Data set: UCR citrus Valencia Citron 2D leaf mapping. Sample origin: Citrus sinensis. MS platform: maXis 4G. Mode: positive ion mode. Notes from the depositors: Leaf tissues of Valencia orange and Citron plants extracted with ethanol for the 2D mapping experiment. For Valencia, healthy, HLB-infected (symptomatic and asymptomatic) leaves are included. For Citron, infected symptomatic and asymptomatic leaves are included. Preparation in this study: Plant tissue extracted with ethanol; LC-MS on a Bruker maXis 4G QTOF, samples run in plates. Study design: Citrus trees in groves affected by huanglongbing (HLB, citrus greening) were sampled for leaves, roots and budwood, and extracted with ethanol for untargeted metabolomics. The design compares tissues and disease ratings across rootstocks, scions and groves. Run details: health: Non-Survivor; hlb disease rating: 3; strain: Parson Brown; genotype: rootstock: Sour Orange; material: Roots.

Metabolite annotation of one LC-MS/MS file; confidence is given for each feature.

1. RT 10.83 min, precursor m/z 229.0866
strong (>30%): 229.087 [C14H13O3+ precursor]
medium (5-30%): 159.046 175.040 [C10H7O3+ (C4H6 lost)] 187.041 213.054 [C13H9O3+ (CH4 lost)]
weak (<5%): 88.113 131.050 [C9H7O+ (C5H6O2 lost)] 143.083 167.087 [C13H11+ (CH2O3 lost)] 172.049 173.063 176.047 186.068 187.071 201.054 [C12H9O3+ (C2H4 lost)] 208.065 211.075 [C14H11O2+ (H2O lost)] 214.064
Assignment: Likely formula C14H12O3 ([M+H]+, ion C14H13O3+).
Candidates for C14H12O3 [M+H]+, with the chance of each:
  0.19 Seselin, CC1(C)C=Cc2c(ccc3ccc(=O)oc23)O1
  0.11 Xanthyletin, CC1(C)C=Cc2cc3ccc(=O)oc3cc2O1
  0.70 something else

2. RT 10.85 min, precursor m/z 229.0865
strong (>30%): 229.086 [C14H13O3+ precursor]
medium (5-30%): 175.038 [C10H7O3+ (C4H6 lost)] 187.041 213.056 [C13H9O3+ (CH4 lost)] 214.062
weak (<5%): 115.050 119.979 147.045 [C9H7O2+ (C5H6O lost)] 159.044 [C10H7O2+ (C4H6O lost)] 159.080 [C11H11O+ (C3H2O2 lost)] 173.059 [C11H9O2+ (C3H4O lost)] 176.041 186.069 187.073 188.038 201.056 [C12H9O3+ (C2H4 lost)] 201.086 211.074 [C14H11O2+ (H2O lost)]
Assignment: Likely formula C14H12O3 ([M+H]+, ion C14H13O3+).
Candidates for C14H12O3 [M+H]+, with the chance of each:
  0.19 Seselin, CC1(C)C=Cc2c(ccc3ccc(=O)oc23)O1
  0.11 Xanthyletin, CC1(C)C=Cc2cc3ccc(=O)oc3cc2O1
  0.70 something else

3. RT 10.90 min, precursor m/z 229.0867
strong (>30%): 229.087 [C14H13O3+ precursor]
medium (5-30%): 159.042 175.040 [C10H7O3+ (C4H6 lost)] 213.056 [C13H9O3+ (CH4 lost)]
weak (<5%): 117.075 119.977 129.065 145.100 [C11H13+ (C3O3 lost)] 147.044 [C9H7O2+ (C5H6O lost)] 160.052 176.045 187.039 [C11H7O3+ (C3H6 lost)] 188.046 199.069 201.052 211.079 214.065 215.067
Assignment: The ion is C14H13O3+.
Candidates, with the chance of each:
  0.25 Marmesin, CC(C)(O)C1Cc2cc3ccc(=O)oc3cc2O1 as [M+H-H2O]+
  0.06 2-prop-1-en-2-yl-2,3-dihydrofuro[2,3-g]chromen-6-one, C=C(C)C1Cc2cc3oc(=O)ccc3cc2O1 as [M+H]+
  0.69 something else

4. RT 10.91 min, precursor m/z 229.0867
strong (>30%): 229.086 [C14H13O3+ precursor]
medium (5-30%): 131.047 159.043 [C10H7O2+ (C4H6O lost)] 175.038 [C10H7O3+ (C4H6 lost)] 187.041 213.057 214.065
weak (<5%): 145.064 [C10H9O+ (C4H4O2 lost)] 158.072 185.059 [C12H9O2+ (C2H4O lost)] 186.984 187.074 [C12H11O2+ (C2H2O lost)] 188.045 189.057 201.055 [C12H9O3+ (C2H4 lost)] 201.084 211.068 227.070
Assignment: Likely formula C14H12O3 ([M+H]+, ion C14H13O3+).
Candidates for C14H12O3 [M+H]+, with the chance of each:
  0.19 Seselin, CC1(C)C=Cc2c(ccc3ccc(=O)oc23)O1
  0.11 Xanthyletin, CC1(C)C=Cc2cc3ccc(=O)oc3cc2O1
  0.70 something else

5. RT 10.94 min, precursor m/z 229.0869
strong (>30%): 229.087 [C14H13O3+ precursor]
medium (5-30%): 175.040 [C10H7O3+ (C4H6 lost)] 187.042 213.055 [C13H9O3+ (CH4 lost)]
weak (<5%): 115.060 141.068 147.045 [C9H7O2+ (C5H6O lost)] 157.066 159.046 170.068 171.044 [C11H7O2+ (C3H6O lost)] 173.059 [C11H9O2+ (C3H4O lost)] 185.069 187.077 [C12H11O2+ (C2H2O lost)] 189.054 [C11H9O3+ (C3H4 lost)] 201.057 201.091 [C13H13O2+ (CO lost)] 214.062
Assignment: The ion is C14H13O3+. Class: Coumarins and derivatives.
Candidates, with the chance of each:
  0.10 angenomalin, C=C(C)C1Cc2c(ccc3ccc(=O)oc23)O1 as [M+H]+
  0.07 Marmesin, CC(C)(O)C1Cc2cc3ccc(=O)oc3cc2O1 as [M+H-H2O]+
  0.06 2-prop-1-en-2-yl-2,3-dihydrofuro[2,3-g]chromen-6-one, C=C(C)C1Cc2cc3oc(=O)ccc3cc2O1 as [M+H]+
  0.77 something else

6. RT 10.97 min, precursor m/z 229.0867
strong (>30%): 229.086 [C14H13O3+ precursor]
medium (5-30%): 175.038 [C10H7O3+ (C4H6 lost)] 187.038 [C11H7O3+ (C3H6 lost)] 201.054 [C12H9O3+ (C2H4 lost)] 213.053 [C13H9O3+ (CH4 lost)]
weak (<5%): 142.992 157.068 159.042 [C10H7O2+ (C4H6O lost)] 173.059 [C11H9O2+ (C3H4O lost)] 183.089 185.059 [C12H9O2+ (C2H4O lost)] 186.062 189.052 199.040 [C12H7O3+ (C2H6 lost)] 200.045 208.068 211.077 [C14H11O2+ (H2O lost)] 214.063
Assignment: The ion is C14H13O3+.

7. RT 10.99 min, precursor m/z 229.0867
strong (>30%): 229.087 [C14H13O3+ precursor]
medium (5-30%): 175.039 [C10H7O3+ (C4H6 lost)] 187.041 213.057 214.063
weak (<5%): 117.073 131.049 [C9H7O+ (C5H6O2 lost)] 147.048 155.086 [C12H11+ (C2H2O3 lost)] 159.041 159.076 163.936 173.061 [C11H9O2+ (C3H4O lost)] 185.058 [C12H9O2+ (C2H4O lost)] 186.963 189.056 [C11H9O3+ (C3H4 lost)] 201.055 [C12H9O3+ (C2H4 lost)] 211.075 [C14H11O2+ (H2O lost)]
Assignment: Likely formula C14H12O3 ([M+H]+, ion C14H13O3+).
Candidates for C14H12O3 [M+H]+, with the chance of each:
  0.19 Seselin, CC1(C)C=Cc2c(ccc3ccc(=O)oc23)O1
  0.11 Xanthyletin, CC1(C)C=Cc2cc3ccc(=O)oc3cc2O1
  0.70 something else

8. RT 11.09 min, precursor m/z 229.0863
strong (>30%): 229.086 [C14H13O3+ precursor]
medium (5-30%): 131.051 147.046 175.039 [C10H7O3+ (C4H6 lost)] 187.041 211.079 213.053 [C13H9O3+ (CH4 lost)]
weak (<5%): 132.053 141.073 159.050 160.049 169.065 [C12H9O+ (C2H4O2 lost)] 183.082 [C13H11O+ (CH2O2 lost)] 186.068 186.969 201.052 202.000 214.061
Assignment: The ion is C14H13O3+. Class: Coumarins and derivatives.
Candidates, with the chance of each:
  0.14 angenomalin, C=C(C)C1Cc2c(ccc3ccc(=O)oc23)O1 as [M+H]+
  0.10 Marmesin, CC(C)(O)C1Cc2cc3ccc(=O)oc3cc2O1 as [M+H-H2O]+
  0.09 2-prop-1-en-2-yl-2,3-dihydrofuro[2,3-g]chromen-6-one, C=C(C)C1Cc2cc3oc(=O)ccc3cc2O1 as [M+H]+
  0.67 something else

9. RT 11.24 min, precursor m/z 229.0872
strong (>30%): 229.086 [C14H13O3+ precursor]
medium (5-30%): 159.047 175.040 [C10H7O3+ (C4H6 lost)] 187.039 [C11H7O3+ (C3H6 lost)] 214.063
weak (<5%): 130.057 131.048 [C9H7O+ (C5H6O2 lost)] 145.955 155.054 173.055 174.069 187.076 [C12H11O2+ (C2H2O lost)] 189.053 [C11H9O3+ (C3H4 lost)] 201.057 201.088 212.083 213.055 [C13H9O3+ (CH4 lost)] 224.251
Assignment: Likely formula C14H12O3 ([M+H]+, ion C14H13O3+).
Candidates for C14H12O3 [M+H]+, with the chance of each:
  0.18 Seselin, CC1(C)C=Cc2c(ccc3ccc(=O)oc23)O1
  0.11 Xanthyletin, CC1(C)C=Cc2cc3ccc(=O)oc3cc2O1
  0.71 something else

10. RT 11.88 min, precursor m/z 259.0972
strong (>30%): 259.098 [C15H15O4+ precursor]
medium (5-30%): 205.049 [C11H9O4+ (C4H6 lost)] 217.050 [C12H9O4+ (C3H6 lost)] 229.050 [C13H9O4+ (C2H6 lost)] 253.905
weak (<5%): 90.975 161.059 [C10H9O2+ (C5H6O2 lost)] 187.040 [C11H7O3+ (C4H8O lost)] 201.058 202.027 213.054 [C13H9O3+ (C2H6O lost)] 217.084 [C13H13O3+ (C2H2O lost)] 220.271 227.072 [C14H11O3+ (CH4O lost)] 228.079 231.072 243.067 [C14H11O4+ (CH4 lost)] 244.073
Assignment: Likely formula C15H14O4 ([M+H]+, ion C15H15O4+).
Candidates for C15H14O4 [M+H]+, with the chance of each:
  0.16 5-Methoxyseselin, COc1cc2c(c3oc(=O)ccc13)C=CC(C)(C)O2
  0.08 Xanthoxyletin, COc1c2c(cc3oc(=O)ccc13)OC(C)(C)C=C2
  0.05 Alloxanthoxyletin, COc1cc2oc(=O)ccc2c2c1C=CC(C)(C)O2
  0.71 something else

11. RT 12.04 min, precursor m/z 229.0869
strong (>30%): 229.086 [C14H13O3+ precursor]
medium (5-30%): 175.040 [C10H7O3+ (C4H6 lost)] 187.043 213.055 [C13H9O3+ (CH4 lost)] 214.065
weak (<5%): 119.975 132.051 135.081 147.042 157.065 [C11H9O+ (C3H4O2 lost)] 159.047 170.070 173.058 [C11H9O2+ (C3H4O lost)] 176.043 182.068 183.063 186.066 199.042
Assignment: The ion is C14H13O3+.
Candidates, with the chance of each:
  0.04 2-prop-1-en-2-yl-2,3-dihydrofuro[2,3-g]chromen-6-one, C=C(C)C1Cc2cc3oc(=O)ccc3cc2O1 as [M+H]+
  0.04 Seselin, CC1(C)C=Cc2c(ccc3ccc(=O)oc23)O1 as [M+H]+
  0.03 Marmesin, CC(C)(O)C1Cc2cc3ccc(=O)oc3cc2O1 as [M+H-H2O]+
  0.89 something else

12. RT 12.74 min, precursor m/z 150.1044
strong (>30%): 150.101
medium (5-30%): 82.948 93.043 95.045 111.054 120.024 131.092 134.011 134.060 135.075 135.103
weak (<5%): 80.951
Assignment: Unknown.
